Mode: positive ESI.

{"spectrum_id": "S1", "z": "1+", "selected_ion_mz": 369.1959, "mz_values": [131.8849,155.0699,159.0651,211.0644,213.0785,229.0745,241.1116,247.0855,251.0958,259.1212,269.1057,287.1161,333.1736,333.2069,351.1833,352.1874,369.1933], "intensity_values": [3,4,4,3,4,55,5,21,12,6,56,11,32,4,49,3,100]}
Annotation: No confident match or formula. Retention 264 s.

{"spectrum_id": "S2", "z": "1+", "selected_ion_mz": 149.1324, "mz_values": [55.0547,67.0546,69.0702,79.0544,81.0700,83.0857,91.0542,93.0699,95.0853,105.0699,107.0491,107.0856,108.0886,121.0283,121.0650,121.1012,122.0192,149.1326], "intensity_values": [3,16,8,16,41,3,4,47,6,2,1,41,1,4,4,19,2,100], "ann": ["C4H7+","C5H7+","C5H9+","C6H7+","C6H9+","C6H11+","C7H7+","C7H9+","C7H11+","","","C8H11+","","","","C9H13+","","C11H17+ precursor"]}
Annotation: The ion is C11H17+. Retention 264 s.

{"spectrum_id": "S3", "z": "1+", "selected_ion_mz": 177.1274, "mz_values": [67.0546,79.0545,81.0700,85.0285,91.0542,93.0699,99.0439,107.0854,109.0284,117.0698,119.0491,121.1013,131.0857,133.1011,135.0801,149.1330,159.1166,177.1274], "intensity_values": [9,9,14,11,12,19,9,10,11,7,9,10,19,20,9,7,28,100], "ann": ["C5H7+","C6H7+","C6H9+","","C7H7+","C7H9+","","C8H11+","","C9H9+","C8H7O+","C9H13+","C10H11+","C10H13+","C9H11O+","C11H17+","C12H15+","C12H17O+ precursor"]}
Annotation: The ion is C12H17O+. Retention 265 s.

{"spectrum_id": "S4", "z": "1+", "selected_ion_mz": 415.2324, "mz_values": [55.0547,67.0546,69.0340,69.0703,81.0698,83.0855,93.0701,97.1012,107.0856,125.0961,126.0999,135.0807,171.1017,189.1119,227.1281,231.0307,397.2221,415.2314], "intensity_values": [17,12,4,3,2,23,3,70,22,100,3,4,11,61,26,3,3,30], "ann": ["C4H7+","C5H7+","","","","C6H11+","","C7H13+","C8H11+","C8H13O+","","C9H11O+","C9H15O3+","C9H17O4+","C12H19O4+","","","C21H35O8+ precursor"]}
Annotation: The ion is C21H35O8+. Retention 278 s.

{"spectrum_id": "S5", "z": "1+", "selected_ion_mz": 232.0757, "mz_values": [59.0496,84.9600,85.0287,95.0495,96.0443,105.0336,112.0759,126.0549,127.0752,140.0706,141.0542,168.0650,173.0813,177.0699,203.0724,204.0810,205.0837,232.0758], "intensity_values": [3,7,3,6,11,35,3,9,6,14,4,4,3,7,8,31,3,100], "ann": ["","","","","","C7H5O+","","","","","","","","C14H9+","C15H9N+•","C15H10N+","","C16H10NO+ precursor"]}
Annotation: The ion is C16H10NO+. Another ion of the same compound would help confirm this. Retention 280 s.

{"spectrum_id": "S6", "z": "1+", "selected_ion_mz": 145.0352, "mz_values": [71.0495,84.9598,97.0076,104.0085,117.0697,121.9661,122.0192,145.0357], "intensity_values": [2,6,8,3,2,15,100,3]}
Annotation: No confident match or formula. Retention 284 s.

{"spectrum_id": "S7", "z": "1+", "selected_ion_mz": 151.1483, "mz_values": [57.0704,67.0546,81.0336,81.0700,91.0542,93.0699,95.0492,95.0856,100.0241,105.0699,107.0856,109.0647,109.1013,123.0441,123.0804,123.1171,128.0194,151.1483], "intensity_values": [32,28,11,30,10,5,11,90,4,14,63,10,86,16,5,21,10,100], "ann": ["C4H9+","C5H7+","","C6H9+","","C7H9+","","C7H11+","","","C8H11+","","C8H13+","","","C9H15+","","C11H19+ precursor"]}
Annotation: The ion is C11H19+. Retention 286 s.

{"spectrum_id": "S8", "z": "1+", "selected_ion_mz": 313.2368, "mz_values": [67.0546,71.0859,81.0702,83.0857,93.0700,95.0856,97.1013,99.0805,109.1012,127.1118,135.1168,141.1274,161.1329,163.1118,169.1225,277.2160,295.2264,296.2584], "intensity_values": [31,53,37,25,21,25,29,50,24,21,25,93,21,25,38,85,100,31], "ann": ["C5H7+","C5H11+","C6H9+","C6H11+","C7H9+","C7H11+","C7H13+","C6H11O+","C8H13+","C8H15O+","C10H15+","","C12H17+","C11H15O+","C10H17O2+","C18H29O2+","C18H31O3+",""]}
Annotation: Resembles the [M+H]+ spectrum of FA 18:2;O (m/z 297.2424); the precursor differs by +O. That gives C18H32O4 ([M+H]+). The formula is firmer than the structure. Retention 289 s.

{"spectrum_id": "S9", "z": "1+", "selected_ion_mz": 365.2774, "mz_values": [126.0526,240.2324,241.2346,262.2142,263.2174,307.2716,308.2757,365.2778], "intensity_values": [62,33,2,44,4,67,3,100], "ann": ["C4H9NNaO2+","C15H30NO+","","C15H29NNaO+","","C17H36N2NaO+","","C19H38N2NaO3+ precursor"]}
Annotation: [M+Na]+ of C19H38N2O3: Lauramidopropyl betaine, CCCCCCCCCCCC(=O)NCCC[N+](C)(C)CC(=O)[O-], or an isomer much like it. Likely class: Carboxylic acids and derivatives. Retention 296 s.
Possible structures for C19H38N2O3 [M+Na]+ (probability): Lauramidopropyl betaine, CCCCCCCCCCCC(=O)NCCC[N+](C)(C)CC(=O)[O-]: 0.94; other: 0.06

{"spectrum_id": "S10", "z": "1+", "selected_ion_mz": 299.1121, "mz_values": [69.0339,71.0494,81.0336,83.0492,91.9120,95.0494,97.0285,97.0652,99.0440,109.0286,111.0439,113.0596,137.0594,139.0389,141.0546,165.0547,189.0545,299.1126], "intensity_values": [15,38,93,12,16,28,27,12,34,100,65,40,12,13,73,12,12,27], "ann": ["C4H5O+","C4H7O+","C5H5O+","C5H7O+","","C6H7O+","C5H5O2+","C6H9O+","C5H7O2+","C6H5O2+","C6H7O2+","C6H9O2+","C8H9O2+","C7H7O3+","C7H9O3+","C9H9O3+","C11H9O3+","C14H19O7+ precursor"]}
Annotation: Best ion formula, uncertain: C14H19O7+. Retention 297 s.

{"spectrum_id": "S11", "z": "1+", "selected_ion_mz": 155.0703, "mz_values": [65.0390,67.0546,71.0495,72.9374,81.0337,95.0492,96.0524,96.0571,97.0284,97.0648,112.0519,113.9637,123.0441,125.0598,127.0754,155.0704], "intensity_values": [3,7,7,3,5,100,4,2,4,10,4,5,4,7,21,39], "ann": ["","C5H7+","C4H7O+","","C5H5O+","C6H7O+","","","C5H5O2+","C6H9O+","","","C7H7O2+","C7H9O2+","C7H11O2+","C8H11O3+ precursor"]}
Annotation: The ion is C8H11O3+. Retention 299 s.

{"spectrum_id": "S12", "z": "1+", "selected_ion_mz": 317.1232, "mz_values": [67.0546,69.0340,71.0495,71.0858,81.0337,85.0286,95.0493,97.0284,99.0441,109.0285,111.0441,113.0600,125.0598,127.0393,139.0390,141.0546,151.1119,317.1232], "intensity_values": [10,30,14,10,66,43,10,10,40,84,30,42,10,24,10,100,33,46], "ann": ["C5H7+","C4H5O+","C4H7O+","C5H11+","C5H5O+","C4H5O2+","C6H7O+","C5H5O2+","C5H7O2+","C6H5O2+","C6H7O2+","C6H9O2+","C7H9O2+","C6H7O3+","C7H7O3+","C7H9O3+","C10H15O+","C14H21O8+ precursor"]}
Annotation: Best ion formula, uncertain: C14H21O8+. Retention 302 s.

{"spectrum_id": "S13", "z": "1+", "selected_ion_mz": 141.0546, "mz_values": [53.0391,55.0183,55.0548,71.0494,72.9374,81.0337,83.0129,83.0493,85.0649,95.0492,98.0364,99.0442,109.0285,110.0314,111.0440,113.0597,113.9637,141.0546], "intensity_values": [10,7,6,16,3,66,4,4,10,6,4,4,100,4,7,43,3,59], "ann": ["C4H5+","","","C4H7O+","","C5H5O+","C4H3O2+","","C5H9O+","C6H7O+","","C5H7O2+","C6H5O2+","","","C6H9O2+","","C7H9O3+ precursor"]}
Annotation: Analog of Phloroglucinol (Oc1cc(O)cc(O)c1); mass difference +14.0157, +CH2. That gives C7H8O3 ([M+H]+). Reads as one more CH2 (methylated form or homolog). Treat the relationship as a lead only. Retention 306 s.

{"spectrum_id": "S14", "z": "1+", "selected_ion_mz": 159.0652, "mz_values": [53.0391,57.0340,61.0288,69.0338,71.0495,75.0442,81.0337,83.0129,85.0286,97.0283,99.0441,102.0915,109.0284,113.0597,117.9596,127.0392,131.0489,159.0656], "intensity_values": [17,32,17,100,35,22,60,18,63,35,82,29,34,37,21,49,19,55], "ann": ["C4H5+","C3H5O+","C2H5O2+","C4H5O+","C4H7O+","C3H7O2+","C5H5O+","C4H3O2+","C4H5O2+","C5H5O2+","C5H7O2+","","C6H5O2+","C6H9O2+","","C6H7O3+","","C7H11O4+ precursor"]}
Annotation: The ion is C7H11O4+. Retention 310 s.

{"spectrum_id": "S15", "z": "1+", "selected_ion_mz": 267.1954, "mz_values": [67.0546,71.0495,79.0545,81.0337,81.0701,93.0701,95.0858,107.0855,109.0285,109.0649,111.0440,119.0855,121.1011,123.0806,137.0597,137.0956,249.1848,267.1951], "intensity_values": [16,28,14,24,35,15,11,15,23,14,11,12,16,34,14,11,90,100], "ann": ["C5H7+","C4H7O+","C6H7+","C5H5O+","C6H9+","C7H9+","C7H11+","C8H11+","C6H5O2+","C7H9O+","C6H7O2+","C9H11+","C9H13+","C8H11O+","C8H9O2+","C9H13O+","C16H25O2+","C16H27O3+ precursor"]}
Annotation: Ion C16H27O3+, likely [M+H]+ of C16H26O3; structure open. Retention 311 s.

{"spectrum_id": "S16", "z": "1+", "selected_ion_mz": 281.1018, "mz_values": [81.0336,81.0700,95.0491,95.0855,99.0441,105.0698,109.0283,111.0441,125.0600,133.0651,139.0390,141.0546,147.0441,161.0598,189.0549,221.0805,249.0755,281.1018], "intensity_values": [23,9,7,18,9,7,37,31,9,7,100,23,17,6,16,7,9,44], "ann": ["C5H5O+","C6H9+","C6H7O+","C7H11+","C5H7O2+","C8H9+","C6H5O2+","C6H7O2+","C7H9O2+","C9H9O+","C7H7O3+","C7H9O3+","C9H7O2+","C10H9O2+","C11H9O3+","C12H13O4+","C13H13O5+","C14H17O6+ precursor"]}
Annotation: Best ion formula, uncertain: C14H17O6+. Retention 316 s.

{"spectrum_id": "S17", "z": "1+", "selected_ion_mz": 372.2740, "mz_values": [60.0448,71.0860,81.0701,105.1180,109.0280,113.0603,124.0760,155.1433,184.0968,189.0906,200.1282,354.2640], "intensity_values": [7,11,8,7,7,7,8,14,16,9,9,100], "ann": ["C2H6NO+","C5H11+","C6H9+","","C6H5O2+","C6H9O2+","C7H10NO+","C10H19O+","C9H14NO3+","C12H13O2+","C10H18NO3+","C20H36NO4+"]}
Annotation: Ion C20H38NO5+, likely [M+H]+ of C20H37NO5; structure open. Retention 318 s.

{"spectrum_id": "S18", "z": "1+", "selected_ion_mz": 221.0809, "mz_values": [59.0497,84.9598,85.0286,87.0441,91.0541,91.9125,97.0284,99.0441,105.0697,107.0492,129.0549,133.0649,147.0440,155.0707,156.9699,161.0602,189.0546,221.0809], "intensity_values": [43,54,51,45,13,16,35,34,17,29,29,44,41,14,34,86,56,100], "ann": ["C3H7O+","","C4H5O2+","C4H7O2+","C7H7+","","C5H5O2+","C5H7O2+","C8H9+","C7H7O+","C6H9O3+","C9H9O+","C9H7O2+","C8H11O3+","","C10H9O2+","C11H9O3+","C12H13O4+ precursor"]}
Annotation: The ion is C12H13O4+. Retention 320 s.

{"spectrum_id": "S19", "z": "1+", "selected_ion_mz": 253.1434, "mz_values": [57.0704,81.0337,95.0855,109.0207,109.0283,117.9889,133.0652,225.1490,253.1430], "intensity_values": [6,8,4,4,5,3,4,82,100], "ann": ["C4H9+","C5H5O+","C7H11+","","C6H5O2+","","C9H9O+","C13H21O3+","C14H21O4+ precursor"]}
Annotation: Ion C14H21O4+, likely [M+H]+ of C14H20O4; structure open. Retention 322 s.
Possible structures for C14H20O4 [M+H]+ (probability): CCCCCCCc1cc(OC)c(C=O)c(=O)o1 (in silico): 0.08; 3,5-ditert-butyl-4-hydroxy-6-oxopyran-2-carbaldehyde, CC(C)(C)c1c(C=O)oc(=O)c(C(C)(C)C)c1O: 0.04; other: 0.88

{"spectrum_id": "S20", "z": "1+", "selected_ion_mz": 235.1175, "mz_values": [59.0497,71.0495,81.0338,85.0284,87.0442,91.0545,91.9134,99.0441,105.0697,109.0286,111.0440,119.0701,127.0391,141.0550,147.0437,161.0598,175.0756,217.1947], "intensity_values": [100,10,37,27,87,11,9,55,11,22,20,24,11,39,9,10,21,11], "ann": ["C3H7O+","C4H7O+","C5H5O+","C4H5O2+","C4H7O2+","C7H7+","","C5H7O2+","C8H9+","C6H5O2+","C6H7O2+","C5H11O3+","C6H7O3+","C7H9O3+","C9H7O2+","","",""]}
Annotation: The ion is C10H19O6+. Retention 325 s.

{"spectrum_id": "S21", "z": "1+", "selected_ion_mz": 223.1692, "mz_values": [71.0858,79.0544,81.0701,84.9599,93.0700,95.0857,99.0805,107.0857,109.0651,109.1014,121.1012,131.0858,135.0804,145.1015,149.0963,187.1482,205.1589,223.1686], "intensity_values": [98,20,13,12,14,15,100,28,13,11,17,10,19,10,17,21,41,23], "ann": ["C5H11+","C6H7+","C6H9+","","C7H9+","C7H11+","C6H11O+","C8H11+","C7H9O+","C8H13+","C9H13+","","C9H11O+","C11H13+","C10H13O+","C14H19+","C14H21O+","C14H23O2+ precursor"]}
Annotation: The ion is C14H23O2+. Retention 327 s.

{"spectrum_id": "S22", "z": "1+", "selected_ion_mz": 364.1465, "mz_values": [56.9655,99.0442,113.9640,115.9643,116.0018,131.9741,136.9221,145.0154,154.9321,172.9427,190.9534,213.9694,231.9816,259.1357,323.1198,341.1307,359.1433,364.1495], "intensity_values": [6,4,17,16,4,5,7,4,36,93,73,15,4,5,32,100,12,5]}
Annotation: No confident match or formula. Retention 340 s.

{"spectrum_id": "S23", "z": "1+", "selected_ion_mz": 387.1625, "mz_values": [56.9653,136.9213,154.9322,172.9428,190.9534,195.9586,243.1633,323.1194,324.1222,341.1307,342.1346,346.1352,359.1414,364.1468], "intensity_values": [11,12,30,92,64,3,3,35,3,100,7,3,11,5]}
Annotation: Unknown. Retention 340 s.

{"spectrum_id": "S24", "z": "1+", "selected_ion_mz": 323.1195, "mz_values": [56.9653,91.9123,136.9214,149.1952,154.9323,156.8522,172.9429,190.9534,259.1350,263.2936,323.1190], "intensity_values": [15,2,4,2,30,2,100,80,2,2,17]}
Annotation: Unknown. Retention 341 s.

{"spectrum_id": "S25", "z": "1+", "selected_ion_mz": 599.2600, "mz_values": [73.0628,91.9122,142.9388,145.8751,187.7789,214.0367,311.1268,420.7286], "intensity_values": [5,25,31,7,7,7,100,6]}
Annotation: Unassigned. Retention 342 s.

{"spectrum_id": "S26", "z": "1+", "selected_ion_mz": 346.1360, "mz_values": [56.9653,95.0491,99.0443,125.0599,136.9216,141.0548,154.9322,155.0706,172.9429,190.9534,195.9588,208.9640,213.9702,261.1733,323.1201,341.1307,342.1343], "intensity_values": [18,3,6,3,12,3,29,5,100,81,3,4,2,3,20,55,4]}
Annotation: No confident match or formula. Retention 343 s.

{"spectrum_id": "S27", "z": "1+", "selected_ion_mz": 301.2155, "mz_values": [67.0547,69.0702,81.0701,93.0700,95.0855,97.0648,105.0699,106.0864,121.1010,131.0855,139.1120,147.0806,157.1012,161.0964,163.1118,241.1952,283.2069,301.2152], "intensity_values": [21,52,21,39,21,27,13,11,40,12,29,33,21,27,55,23,20,100], "ann": ["C5H7+","C5H9+","C6H9+","C7H9+","C7H11+","C6H9O+","C8H9+","","C9H13+","C10H11+","C9H15O+","C10H11O+","C12H13+","C11H13O+","C11H15O+","C18H25+","","C20H29O2+ precursor"]}
Annotation: The ion is C20H29O2+. Retention 343 s.

{"spectrum_id": "S28", "z": "1+", "selected_ion_mz": 321.2424, "mz_values": [67.0547,69.0702,71.0858,79.0545,81.0701,93.0700,95.0856,99.0805,105.0699,107.0492,121.1013,139.1119,145.1013,163.1119,171.1168,173.0962,303.2309,321.2422], "intensity_values": [28,43,24,24,39,41,18,19,18,25,53,21,28,21,19,24,17,100], "ann": ["C5H7+","C5H9+","C5H11+","C6H7+","C6H9+","C7H9+","C7H11+","C6H11O+","C8H9+","C7H7O+","C9H13+","C9H15O+","C11H13+","C11H15O+","C13H15+","C12H13O+","C20H31O2+","C20H33O3+ precursor"]}
Annotation: The ion is C20H33O3+. Retention 349 s.

{"spectrum_id": "S29", "z": "1+", "selected_ion_mz": 257.1385, "mz_values": [59.0497,69.9792,73.0652,81.0338,85.9206,109.0287,125.0603,127.1033,139.0392,141.0547,185.0810,257.1367], "intensity_values": [58,6,27,12,7,27,8,6,35,100,30,50], "ann": ["C3H7O+","","C4H9O+","C5H5O+","","C6H5O2+","C7H9O2+","","C7H7O3+","C7H9O3+","C9H13O4+","C13H21O5+ precursor"]}
Annotation: Formula only (level 4): C13H20O5, [M+H]+. Retention 354 s.

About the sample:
Organism or sample type: Homo sapiens
Acquired on: Q Exactive
Material: saliva
Time: waking
Extract: 80% methanol
Title: SEED - Saliva Dataset
Tags: saliva, human, SEED
